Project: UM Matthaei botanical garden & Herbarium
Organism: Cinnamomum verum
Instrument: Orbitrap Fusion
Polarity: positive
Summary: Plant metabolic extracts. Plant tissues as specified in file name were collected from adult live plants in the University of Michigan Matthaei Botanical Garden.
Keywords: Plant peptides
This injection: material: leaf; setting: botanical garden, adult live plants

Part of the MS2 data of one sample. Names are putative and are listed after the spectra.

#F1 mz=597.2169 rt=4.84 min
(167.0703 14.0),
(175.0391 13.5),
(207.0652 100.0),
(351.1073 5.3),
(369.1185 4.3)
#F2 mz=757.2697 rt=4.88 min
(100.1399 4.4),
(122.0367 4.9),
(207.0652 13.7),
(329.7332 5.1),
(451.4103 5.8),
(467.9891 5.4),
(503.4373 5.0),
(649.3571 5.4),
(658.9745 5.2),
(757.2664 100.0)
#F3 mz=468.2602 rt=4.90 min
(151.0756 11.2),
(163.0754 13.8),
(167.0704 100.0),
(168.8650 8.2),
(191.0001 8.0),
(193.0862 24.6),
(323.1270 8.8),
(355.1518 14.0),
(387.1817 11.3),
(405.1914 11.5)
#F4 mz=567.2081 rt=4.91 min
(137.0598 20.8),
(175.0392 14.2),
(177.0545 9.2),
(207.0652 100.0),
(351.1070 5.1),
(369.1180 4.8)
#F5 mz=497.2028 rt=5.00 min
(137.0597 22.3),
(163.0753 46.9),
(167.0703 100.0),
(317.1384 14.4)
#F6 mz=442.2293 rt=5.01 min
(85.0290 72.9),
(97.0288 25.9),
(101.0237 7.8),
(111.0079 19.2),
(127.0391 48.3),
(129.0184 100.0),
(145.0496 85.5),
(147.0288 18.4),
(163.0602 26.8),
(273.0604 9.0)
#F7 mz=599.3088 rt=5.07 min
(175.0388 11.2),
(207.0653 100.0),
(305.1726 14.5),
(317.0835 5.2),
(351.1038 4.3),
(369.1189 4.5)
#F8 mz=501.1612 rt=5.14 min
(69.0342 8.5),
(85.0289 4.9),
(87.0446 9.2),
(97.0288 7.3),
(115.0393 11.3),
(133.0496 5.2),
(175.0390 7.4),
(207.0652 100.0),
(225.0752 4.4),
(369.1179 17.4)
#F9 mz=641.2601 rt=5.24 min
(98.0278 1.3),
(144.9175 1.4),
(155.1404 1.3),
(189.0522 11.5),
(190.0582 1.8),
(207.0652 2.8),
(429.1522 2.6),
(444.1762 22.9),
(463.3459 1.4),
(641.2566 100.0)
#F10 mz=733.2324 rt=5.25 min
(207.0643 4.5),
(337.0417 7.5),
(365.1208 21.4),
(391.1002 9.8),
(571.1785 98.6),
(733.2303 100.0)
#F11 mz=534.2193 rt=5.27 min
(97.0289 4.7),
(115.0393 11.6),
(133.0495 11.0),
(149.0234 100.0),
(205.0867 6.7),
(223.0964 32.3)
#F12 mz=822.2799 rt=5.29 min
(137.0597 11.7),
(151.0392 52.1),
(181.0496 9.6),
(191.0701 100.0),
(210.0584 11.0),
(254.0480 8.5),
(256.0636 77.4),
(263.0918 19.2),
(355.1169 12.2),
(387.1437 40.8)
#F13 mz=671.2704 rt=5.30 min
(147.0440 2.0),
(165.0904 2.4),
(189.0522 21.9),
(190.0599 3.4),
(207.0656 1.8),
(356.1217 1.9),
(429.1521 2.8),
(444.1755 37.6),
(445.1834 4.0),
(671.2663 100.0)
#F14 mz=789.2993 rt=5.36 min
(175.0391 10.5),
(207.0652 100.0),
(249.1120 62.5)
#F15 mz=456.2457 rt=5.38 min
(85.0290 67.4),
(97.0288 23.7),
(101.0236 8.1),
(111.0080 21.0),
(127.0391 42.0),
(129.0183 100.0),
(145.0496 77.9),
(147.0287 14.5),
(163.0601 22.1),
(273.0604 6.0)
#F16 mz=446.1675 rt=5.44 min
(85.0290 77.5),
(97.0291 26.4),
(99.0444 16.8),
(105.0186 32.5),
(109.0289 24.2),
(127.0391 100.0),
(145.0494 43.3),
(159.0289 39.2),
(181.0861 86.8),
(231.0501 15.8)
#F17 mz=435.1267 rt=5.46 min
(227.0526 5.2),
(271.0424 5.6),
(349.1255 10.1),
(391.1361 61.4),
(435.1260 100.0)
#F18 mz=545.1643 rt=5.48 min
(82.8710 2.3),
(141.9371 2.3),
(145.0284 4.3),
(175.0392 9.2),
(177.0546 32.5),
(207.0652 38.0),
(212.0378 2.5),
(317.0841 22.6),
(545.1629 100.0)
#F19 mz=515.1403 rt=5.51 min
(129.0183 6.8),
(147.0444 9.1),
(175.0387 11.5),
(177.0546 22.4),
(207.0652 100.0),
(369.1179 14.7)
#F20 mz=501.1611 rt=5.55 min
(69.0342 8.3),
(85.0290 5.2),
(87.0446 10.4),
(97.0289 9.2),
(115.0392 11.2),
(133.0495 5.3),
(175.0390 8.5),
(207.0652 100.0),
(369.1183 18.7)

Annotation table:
F1 (597.2169): Ion C28H37O14+, likely [M+H]+ of C28H36O14; structure open.
Peak assignments: 167.0703 C9H11O3+ | 175.0391 C10H7O3+ | 207.0652 C11H11O4+ | 351.1073 C17H19O8+ | 369.1185 C17H21O9+
F2 (757.2697): Unknown.
F3 (468.2602): Ion C24H38NO8+, likely [M+NH4]+ of C24H34O8; structure open.
Peak assignments: 151.0756 C9H11O2+ | 163.0754 C10H11O2+ | 167.0704 C9H11O3+ | 193.0862 C11H13O3+ | 387.1817 C22H27O6+ (loss of C2H11NO2) | 405.1914 C22H29O7+ (loss of C2H9NO)
Ranked candidates for C24H34O8 [M+NH4]+: COCC(Cc1cc(OC)c(O)c(OC)c1)C(COC)Cc1cc(OC)c(O)c(OC)c1 (in silico) 16% | none of these 84%
F4 (567.2081): Composition C27H35O13+; not identified further. (p = 1.00).
Peak assignments: 137.0598 C8H9O2+ | 175.0392 C10H7O3+ | 177.0545 C10H9O3+ | 207.0652 C11H11O4+ | 351.1070 C17H19O8+ | 369.1180 C17H21O9+
F5 (497.2028): Ion C24H33O11+, likely [M+H]+ of C24H32O11; structure open.
Peak assignments: 137.0597 C8H9O2+ | 163.0753 C10H11O2+ | 167.0703 C9H11O3+ | 317.1384 C18H21O5+
F6 (442.2293): Ion C18H36NO11+, likely [M+NH4]+ of C18H32O11; structure open. Class: Fatty Acyls. (p = 0.95).
Peak assignments: 85.0290 C4H5O2+ | 97.0288 C5H5O2+ | 101.0237 C4H5O3+ | 111.0079 C5H3O3+ | 127.0391 C6H7O3+ | 129.0184 C5H5O4+ | 145.0496 C6H9O4+ | 147.0288 C5H7O5+ | 163.0602 C6H11O5+
F7 (599.3088): Ion C30H47O12+, likely [M+H]+ of C30H46O12; structure open. (p = 0.91).
Peak assignments: 175.0388 C10H7O3+ | 207.0653 C11H11O4+ | 369.1189 C17H21O9+
Ranked candidates for C30H46O12 [M+H]+: COc1cc(C=CC(=O)OCC2OC(OC3CC(C)C(O)(CCC(C)O)C(C)(C)C3)C(O)C(O)C2O)cc(OC)c1O (in silico) 12% | none of these 88%
F8 (501.1612): Tentative composition C22H29O13+.
Peak assignments: 69.0342 C4H5O+ | 85.0289 C4H5O2+ | 87.0446 C4H7O2+ | 97.0288 C5H5O2+ | 115.0393 C5H7O3+ | 133.0496 C5H9O4+ | 175.0390 C10H7O3+ | 207.0652 C11H11O4+ | 225.0752 C11H13O5+ | 369.1179 C17H21O9+
F9 (641.2601): Ion C32H42NaO12+, likely [M+Na]+ of C32H42O12; structure open. Class: Dibenzylbutane lignans.
Peak assignments: 189.0522 C9H10NaO3+ | 207.0652 C11H11O4+ | 429.1522 C21H26NaO8+ | 641.2566 C32H42NaO12+ precursor
Ranked candidates for C32H42O12 [M+Na]+: COc1cc(C(O)C(CO)Oc2c(OC)cc(CC(CO)C(CO)Cc3cc(OC)c(O)c(OC)c3)cc2OC)ccc1O (in silico) 19% | none of these 81%
F10 (733.2324): Ion C33H42NaO17+, likely [M+Na]+ of C33H42O17; structure open. (p = 0.99).
Peak assignments: 207.0643 C11H11O4+ | 337.0417 C11H13O12+ | 365.1208 C16H22NaO8+ | 391.1002 C17H20NaO9+ | 571.1785 C27H32NaO12+ | 733.2303 C33H42NaO17+ precursor
F11 (534.2193): Ion C23H36NO13+, likely [M+NH4]+ of C23H32O13; structure open.
Peak assignments: 97.0289 C5H5O2+ | 115.0393 C5H7O3+ | 133.0495 C5H9O4+ | 149.0234 C8H5O3+ | 205.0867 C12H13O3+ | 223.0964 C12H15O4+
F12 (822.2799): Not annotated.
F13 (671.2704): Ion C33H44NaO13+, likely [M+Na]+ of C33H44O13; structure open.
Peak assignments: 147.0440 C9H7O2+ | 165.0904 C10H13O2+ | 189.0522 C9H10NaO3+ | 207.0656 C11H11O4+ | 429.1521 C21H26NaO8+ | 444.1755 C22H29NaO8+• | 445.1834 C22H30NaO8+ | 671.2663 C33H44NaO13+ precursor
F14 (789.2993): Ion C39H49O17+, likely [M+H]+ of C39H48O17; structure open. Class: Lignan glycosides.
Peak assignments: 175.0391 C10H7O3+ | 207.0652 C11H11O4+ | 249.1120 C14H17O4+
Ranked candidates for C39H48O17 [M+H]+: COc1cc(C=CC(=O)OCC2OC(OCC3C(CO)Cc4cc(OC)c(O)c(OC)c4C3c3cc(OC)c(O)c(OC)c3)C(O)C(O)C2O)cc(OC)c1O 48% | COc1cc(C=CC(=O)OCC2OC(OCC3C(Cc4cc(OC)c(O)c(OC)c4)COC3c3cc(OC)c(O)c(OC)c3)C(O)C(O)C2O)cc(OC)c1O 6% | COc1cc(C=CC(=O)OCC2OC(OCC3C(OC)Cc4cc(OC)c(O)c(OC)c4C3c3cc(OC)c(O)c(OC)c3)C(O)C(O)C2O)cc(OC)c1O 6% | none of these 40%
F15 (456.2457): Ion C19H38NO11+, likely [M+NH4]+ of C19H34O11; structure open.
Peak assignments: 85.0290 C4H5O2+ | 97.0288 C5H5O2+ | 101.0236 C4H5O3+ | 111.0080 C5H3O3+ | 127.0391 C6H7O3+ | 129.0183 C5H5O4+ | 145.0496 C6H9O4+ | 147.0287 C5H7O5+ | 163.0601 C6H11O5+
F16 (446.1675): Ion C19H28NO11+, likely [M+NH4]+ of C19H24O11; structure open. Class: Organooxygen compounds. (p = 0.99).
Peak assignments: 85.0290 C4H5O2+ | 97.0291 C5H5O2+ | 99.0444 C5H7O2+ | 105.0186 C3H5O4+ | 109.0289 C6H5O2+ | 127.0391 C6H7O3+ | 145.0494 C6H9O4+ | 159.0289 C6H7O5+ | 181.0861 C10H13O3+ | 231.0501 C9H11O7+
Ranked candidates for C19H24O11 [M+NH4]+: C=CCc1cc(OC)c(O)c(OC2OC(COC(=O)CC(=O)O)C(O)C(O)C2O)c1 (in silico) 11% | none of these 89%
F17 (435.1267): Ion C19H24NaO10+, likely [M+Na]+ of C19H24O10; structure open. (p = 0.98).
Peak assignments: 227.0526 C8H12NaO6+ | 271.0424 C9H12NaO8+ | 349.1255 C16H22NaO7+ (loss of C3H2O3) | 391.1361 C18H24NaO8+ (loss of CO2) | 435.1260 C19H24NaO10+ precursor
Ranked candidates for C19H24O10 [M+Na]+: C=CCc1ccc(OC2OC(COC(=O)CC(=O)O)C(O)C(O)C2O)c(OC)c1 45% | none of these 55%
F18 (545.1643): Composition C27H29O12+; not identified further.
Peak assignments: 145.0284 C9H5O2+ | 175.0392 C10H7O3+ | 177.0546 C10H9O3+ | 207.0652 C11H11O4+ | 545.1629 C27H29O12+ precursor
F19 (515.1403): Tentative composition C22H27O14+.
Peak assignments: 129.0183 C5H5O4+ | 147.0444 C9H7O2+ | 175.0387 C10H7O3+ | 177.0546 C10H9O3+ | 207.0652 C11H11O4+ | 369.1179 C17H21O9+
F20 (501.1611): Tentative composition C22H29O13+.
Peak assignments: 69.0342 C4H5O+ | 85.0290 C4H5O2+ | 87.0446 C4H7O2+ | 97.0289 C5H5O2+ | 115.0392 C5H7O3+ | 133.0495 C5H9O4+ | 175.0390 C10H7O3+ | 207.0652 C11H11O4+ | 369.1183 C17H21O9+
